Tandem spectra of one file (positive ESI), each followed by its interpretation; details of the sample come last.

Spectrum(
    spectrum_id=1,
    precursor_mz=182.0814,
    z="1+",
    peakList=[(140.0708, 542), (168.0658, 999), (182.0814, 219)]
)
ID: Assigned ions: 168.0658 C8H10NO3+, 140.0708 C7H10NO2+. C9H12NO3+; most likely C9H11NO3 as [M+H]+. No structure assigned. RT = 6.8 min

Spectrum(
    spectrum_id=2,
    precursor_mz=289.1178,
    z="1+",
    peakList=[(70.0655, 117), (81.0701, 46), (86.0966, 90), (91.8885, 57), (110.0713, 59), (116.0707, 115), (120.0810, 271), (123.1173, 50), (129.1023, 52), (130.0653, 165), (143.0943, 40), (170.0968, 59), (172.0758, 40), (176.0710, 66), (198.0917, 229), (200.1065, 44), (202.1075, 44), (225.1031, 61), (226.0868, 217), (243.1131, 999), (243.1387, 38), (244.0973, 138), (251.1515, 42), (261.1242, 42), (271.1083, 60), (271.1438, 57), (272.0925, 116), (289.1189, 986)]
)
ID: Best ion formula, uncertain: C15H17N2O4+. RT = 6.9 min

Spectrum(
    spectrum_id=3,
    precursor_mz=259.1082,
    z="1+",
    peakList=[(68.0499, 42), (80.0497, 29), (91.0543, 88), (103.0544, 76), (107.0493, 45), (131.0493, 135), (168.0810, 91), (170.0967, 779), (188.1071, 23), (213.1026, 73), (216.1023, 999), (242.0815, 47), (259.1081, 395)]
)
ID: Fragment formulas: 216.1023 C13H14NO2+, 170.0967 C12H12N+, 168.0810 C12H10N+, 131.0493 C9H7O+. C14H15N2O3+; most likely C14H14N2O3 as [M+H]+. No structure assigned. RT = 7.1 min.
Possible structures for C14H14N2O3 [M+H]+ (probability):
- NC(=O)c1ccn(C(Cc2ccccc2)C(=O)O)c1 (in silico), p=0.13
- not listed, p=0.87

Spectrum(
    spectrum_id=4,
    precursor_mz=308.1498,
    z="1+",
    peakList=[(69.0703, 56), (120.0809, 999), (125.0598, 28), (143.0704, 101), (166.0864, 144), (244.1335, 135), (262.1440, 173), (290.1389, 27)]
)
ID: C16H22NO5+; most likely C16H21NO5 as [M+H]+. No structure assigned. RT = 7.3 min.
Possible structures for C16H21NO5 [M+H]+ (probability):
- 7-[[(1S)-1-carboxy-2-phenylethyl]amino]-7-oxoheptanoic acid, O=C(O)CCCCCC(=O)NC(Cc1ccccc1)C(=O)O (in silico), p=0.23
- not listed, p=0.77

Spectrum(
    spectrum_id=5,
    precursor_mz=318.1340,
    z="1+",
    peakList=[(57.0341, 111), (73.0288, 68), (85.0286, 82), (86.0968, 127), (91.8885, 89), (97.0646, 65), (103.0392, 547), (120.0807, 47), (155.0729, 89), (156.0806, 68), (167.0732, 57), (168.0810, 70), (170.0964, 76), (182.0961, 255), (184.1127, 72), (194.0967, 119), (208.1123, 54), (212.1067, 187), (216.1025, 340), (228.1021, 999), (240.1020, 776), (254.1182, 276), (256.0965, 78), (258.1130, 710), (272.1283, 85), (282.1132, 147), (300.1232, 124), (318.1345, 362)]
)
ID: C17H20NO5+; most likely C17H19NO5 as [M+H]+. No structure assigned. RT = 7.4 min

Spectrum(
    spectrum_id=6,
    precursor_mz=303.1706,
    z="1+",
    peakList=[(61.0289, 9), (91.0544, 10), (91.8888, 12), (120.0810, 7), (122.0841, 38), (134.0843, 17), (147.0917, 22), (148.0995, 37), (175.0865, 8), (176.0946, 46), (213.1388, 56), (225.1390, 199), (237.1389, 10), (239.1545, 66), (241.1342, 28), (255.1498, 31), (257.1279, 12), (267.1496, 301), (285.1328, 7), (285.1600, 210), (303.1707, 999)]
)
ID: Assigned ions: 285.1600 C17H21N2O2+, 267.1496 C17H19N2O+, 255.1498 C16H19N2O+, 239.1545 C16H19N2+, 225.1390 C15H17N2+, 213.1388 C14H17N2+. C17H23N2O3+; most likely C17H22N2O3 as [M+H]+. No structure assigned. RT = 7.4 min

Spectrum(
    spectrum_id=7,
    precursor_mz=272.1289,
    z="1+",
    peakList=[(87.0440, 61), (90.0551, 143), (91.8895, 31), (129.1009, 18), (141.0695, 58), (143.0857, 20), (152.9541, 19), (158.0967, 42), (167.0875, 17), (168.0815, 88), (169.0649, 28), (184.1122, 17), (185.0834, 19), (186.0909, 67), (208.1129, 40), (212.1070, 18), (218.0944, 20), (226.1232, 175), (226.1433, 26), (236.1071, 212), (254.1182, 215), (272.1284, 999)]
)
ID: The ion is C16H18NO3+. RT = 7.4 min

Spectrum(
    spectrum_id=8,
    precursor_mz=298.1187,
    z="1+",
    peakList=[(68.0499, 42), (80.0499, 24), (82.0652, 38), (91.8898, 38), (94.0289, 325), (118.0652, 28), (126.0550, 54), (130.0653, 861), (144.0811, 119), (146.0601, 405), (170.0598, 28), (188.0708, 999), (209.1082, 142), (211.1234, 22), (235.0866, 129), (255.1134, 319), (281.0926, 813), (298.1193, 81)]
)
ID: C16H16N3O3+; most likely C16H15N3O3 as [M+H]+. No structure assigned. RT = 7.4 min.
Possible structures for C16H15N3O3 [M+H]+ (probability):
- O=C(NC(Cc1c[nH]c2ccccc12)C(=O)O)c1ccc[nH]1 (in silico), p=0.19
- not listed, p=0.81

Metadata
Source given for the study: 818|Bacteroides thetaiotaomicron
Acquired on: Q Exactive
Medium: PSB
Method: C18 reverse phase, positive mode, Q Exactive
Treatment: Fries extract
Time: 0 h
Extract: C18 SPE, methanol-water (1:1)
Project: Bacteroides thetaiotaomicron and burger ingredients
